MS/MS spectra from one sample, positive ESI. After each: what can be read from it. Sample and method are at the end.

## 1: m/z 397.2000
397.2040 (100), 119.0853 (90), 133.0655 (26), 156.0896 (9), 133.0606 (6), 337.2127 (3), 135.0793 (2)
Composition C24H29O5+; not identified further. (p = 0.96). RT = 0.7 min.
Ranked candidates for C24H30O6 [M+H-H2O]+: 0.21 Dimethyldibenzylidene sorbitol, Cc1ccc(C2OC3COC(c4ccc(C)c(C)c4)OC3C(C(O)CO)O2)cc1C; 0.07 Cc1ccc(C)c(C2OC3COC(c4cc(C)ccc4C)OC3C(C(O)CO)O2)c1; 0.72 other

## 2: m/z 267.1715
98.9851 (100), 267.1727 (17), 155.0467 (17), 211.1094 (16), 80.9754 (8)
Composition C12H28O4P+; not identified further. Likely class: Organic phosphoric acids and derivatives. Possibly formed in the source. (p = 1.00). RT = 1.0 min

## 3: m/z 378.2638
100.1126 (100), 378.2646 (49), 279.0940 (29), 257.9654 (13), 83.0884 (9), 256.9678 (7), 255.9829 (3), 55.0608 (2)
Likely formula C22H35NO4 ([M+H]+, ion C22H36NO4+). Likely class: Benzene and substituted derivatives. (p = 0.94). RT = 1.1 min

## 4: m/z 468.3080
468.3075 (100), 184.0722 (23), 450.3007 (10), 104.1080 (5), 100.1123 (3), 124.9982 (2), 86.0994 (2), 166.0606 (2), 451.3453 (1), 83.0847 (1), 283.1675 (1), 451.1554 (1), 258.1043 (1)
Peaks explained: 450.3007 C22H45NO6P+, 104.1080 C5H14NO+, 100.1123 C6H14N+, 83.0847 C6H11+. Level 3: LPC 14:0 | C22H46NO7P | [M+H]+. RT = 1.1 min

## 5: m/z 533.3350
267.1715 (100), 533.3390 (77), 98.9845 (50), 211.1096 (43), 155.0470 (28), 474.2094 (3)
Fragment formulas: 267.1715 C12H28O4P+, 211.1096 C8H20O4P+, 98.9845 H4O4P+. Composition C24H55O8P2+; not identified further. Likely class: Organic phosphoric acids and derivatives. (p = 0.93). RT = 1.1 min

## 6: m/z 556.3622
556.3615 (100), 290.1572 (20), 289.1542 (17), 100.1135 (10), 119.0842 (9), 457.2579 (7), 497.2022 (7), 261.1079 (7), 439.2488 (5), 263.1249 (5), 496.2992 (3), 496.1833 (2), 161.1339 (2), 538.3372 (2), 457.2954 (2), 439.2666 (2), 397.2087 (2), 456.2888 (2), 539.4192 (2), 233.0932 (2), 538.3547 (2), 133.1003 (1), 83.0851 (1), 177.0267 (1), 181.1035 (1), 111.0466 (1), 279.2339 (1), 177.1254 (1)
Unassigned. RT = 1.1 min

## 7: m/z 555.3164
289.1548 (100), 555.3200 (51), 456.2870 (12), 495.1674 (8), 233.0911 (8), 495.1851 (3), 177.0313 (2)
Composition C24H54NaO8P2+; not identified further. Likely class: Organic phosphoric acids and derivatives. (p = 0.94). RT = 1.1 min

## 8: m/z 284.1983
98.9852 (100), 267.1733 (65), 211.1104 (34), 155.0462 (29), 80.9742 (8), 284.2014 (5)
Best structure, with high confidence: Tributyl phosphate, CCCCOP(=O)(OCCCC)OCCCC (C12H27O4P, [M+NH4]+). Likely class: Organic phosphoric acids and derivatives. (p = 0.96). RT = 1.1 min.
Ranked candidates for C12H27O4P [M+NH4]+: 0.96 Tributyl phosphate, CCCCOP(=O)(OCCCC)OCCCC; 0.04 other

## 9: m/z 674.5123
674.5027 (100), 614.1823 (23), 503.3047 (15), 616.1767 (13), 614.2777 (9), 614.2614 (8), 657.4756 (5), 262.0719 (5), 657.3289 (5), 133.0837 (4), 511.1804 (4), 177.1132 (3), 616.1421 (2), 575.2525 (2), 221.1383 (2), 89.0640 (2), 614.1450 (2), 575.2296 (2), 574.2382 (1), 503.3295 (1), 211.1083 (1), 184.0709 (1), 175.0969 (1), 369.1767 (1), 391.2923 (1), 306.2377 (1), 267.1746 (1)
No confident match or formula. RT = 1.2 min

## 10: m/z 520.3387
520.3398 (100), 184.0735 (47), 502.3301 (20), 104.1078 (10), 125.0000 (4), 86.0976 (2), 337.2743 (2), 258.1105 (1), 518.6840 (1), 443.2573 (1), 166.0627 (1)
Fragments: 502.3301 C26H49NO6P+, 184.0735 C5H15NO4P+. Lipid: LPC 18:2 (C26H50NO7P, [M+H]+). RT = 1.3 min

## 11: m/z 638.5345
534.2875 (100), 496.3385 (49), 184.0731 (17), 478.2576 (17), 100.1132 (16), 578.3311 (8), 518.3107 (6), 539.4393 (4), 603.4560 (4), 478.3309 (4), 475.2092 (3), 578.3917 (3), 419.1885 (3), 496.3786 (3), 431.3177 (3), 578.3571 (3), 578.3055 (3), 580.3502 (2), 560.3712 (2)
Not annotated. RT = 1.5 min

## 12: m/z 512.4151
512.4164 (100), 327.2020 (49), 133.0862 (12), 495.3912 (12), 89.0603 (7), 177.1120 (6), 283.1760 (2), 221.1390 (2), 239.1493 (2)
Fragment formulas: 495.3912 C26H55O8+, 327.2020 C14H31O8+, 133.0862 C6H13O3+, 89.0603 C4H9O2+. Likely formula C26H54O8 ([M+NH4]+, ion C26H58NO8+). Likely class: Organooxygen compounds. (p = 0.97). RT = 1.6 min.
Ranked candidates for C26H54O8 [M+NH4]+: 0.18 Dodecylheptaglycol, CCCCCCCCCCCCOCCOCCOCCOCCOCCOCCOCCO; 0.07 CCCCCCCCCCC(C)OCCOCCOCCOCCOCCOCCOCCO (in silico); 0.06 CCCCCCCC(CCCC)OCCOCCOCCOCCOCCOCCOCCO; 0.69 other

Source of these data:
Study design: Plasma untargeted metabolomics and lipidomics of scleroderma patients at low or high risk of pulmonary arterial hypertension (PAH) compared with healthy controls. High-risk patients underwent catheterization and were classed as normal, borderline or PAH. Blood was drawn at rest and at peak exercise.
Run type: pooled QC
Method: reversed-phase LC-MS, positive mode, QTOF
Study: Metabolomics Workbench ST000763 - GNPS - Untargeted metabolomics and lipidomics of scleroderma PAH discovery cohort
